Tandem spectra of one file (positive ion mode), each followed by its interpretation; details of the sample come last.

MsmsSpectrum(Title="F1", ChargeState="1+", PrecursorMz=227.1641, masses=[71.050, 90.977, 99.045, 109.102, 123.081, 127.076, 127.112, 133.101, 151.112, 163.940, 173.132, 193.074, 194.077, 209.154], heights=[340, 267, 386, 396, 1000, 278, 235, 521, 403, 361, 310, 231, 400, 573], ion=["C4H7O+", "", "C5H7O2+", "C8H13+", "C8H11O+", "C7H11O2+", "C8H15O+", "C10H13+ (loss of C3H10O3)", "C10H15O+ (loss of C3H8O2)", "", "C13H17+ (loss of 3 H2O)", "", "", "C13H21O2+ (loss of H2O)"])
ID: Ion formula C13H23O3+; adduct and structure open. Observed at 157 s.

MsmsSpectrum(Title="F2", ChargeState="1+", PrecursorMz=225.1486, masses=[71.050, 90.977, 99.044, 107.086, 121.101, 123.081, 133.101, 149.096, 151.112, 161.096, 173.133, 179.107, 207.138, 209.154], heights=[447, 416, 768, 412, 481, 1000, 476, 411, 924, 268, 304, 460, 269, 544], ion=["C4H7O+", "", "C5H7O2+", "C8H11+", "C9H13+", "C8H11O+", "C10H13+ (loss of C3H8O3)", "C10H13O+ (loss of C3H8O2)", "C10H15O+ (loss of C3H6O2)", "C11H13O+ (loss of C2H8O2)", "", "C11H15O2+ (loss of C2H6O)", "C13H19O2+ (loss of H2O)", ""])
ID: Ion formula C13H21O3+; adduct and structure open. Observed at 167 s.

MsmsSpectrum(Title="F3", ChargeState="1+", PrecursorMz=242.0482, masses=[95.086, 99.044, 107.086, 109.065, 135.081, 164.016, 171.035, 178.050, 179.107, 181.019, 199.030, 207.138, 224.038, 242.048], heights=[47, 83, 56, 50, 59, 63, 84, 93, 51, 49, 238, 49, 344, 1000], ion=["C7H11+", "C5H7O2+", "C8H11+", "C7H9O+", "C9H11O+", "C8H6NOS+ (loss of C2H6O3)", "C7H9NO2S+•", "C9H8NO3+ (loss of CH4OS)", "", "C8H7NO2S+•", "C8H9NO3S+•", "", "C10H10NO3S+ (loss of H2O)", "precursor"])
ID: Ion C10H12NO4S+, likely [M+H]+ of C10H11NO4S; structure open. Observed at 159 s.

MsmsSpectrum(Title="F4", ChargeState="1+", PrecursorMz=238.1438, masses=[70.066, 105.034, 111.081, 137.096, 163.076, 171.922, 177.128, 192.138, 215.912, 220.133, 221.137, 222.160, 233.922, 238.144], heights=[46, 46, 209, 56, 59, 41, 42, 60, 85, 935, 167, 50, 47, 1000], ion=["C4H8N+", "C7H5O+", "C7H11O+", "C9H13O+", "C10H11O2+ (loss of C3H9NO)", "", "C12H17O+ (loss of CH3NO2)", "C12H18NO+ (loss of CH2O2)", "", "C13H18NO2+ (loss of H2O)", "", "", "", "precursor"])
ID: Ion formula C13H20NO3+; adduct and structure open. Observed at 153 s.

MsmsSpectrum(Title="F5", ChargeState="1+", PrecursorMz=364.1425, masses=[76.022, 116.071, 122.027, 137.046, 152.057, 161.096, 189.091, 202.017, 225.112, 229.089, 282.116, 320.186, 328.121, 364.143], heights=[223, 162, 1000, 260, 226, 203, 233, 206, 326, 400, 225, 170, 272, 208], ion=["C2H6NS+", "C5H10NO2+", "C3H8NO2S+", "C4H9O5+", "C4H10NO5+", "C11H13O+", "C12H13O2+", "C7H8NO4S+", "C12H17O4+", "C11H17O3S+", "", "", "", "precursor"])
ID: Ion C15H26NO7S+, likely [M+H]+ of C15H25NO7S; structure open. Likely class: Carboxylic acids and derivatives. Observed at 163 s.

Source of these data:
Species: Homo sapiens
Acquired on: Q Exactive
Study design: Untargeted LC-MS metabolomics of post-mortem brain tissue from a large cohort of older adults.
Material: brain tissue
Dataset: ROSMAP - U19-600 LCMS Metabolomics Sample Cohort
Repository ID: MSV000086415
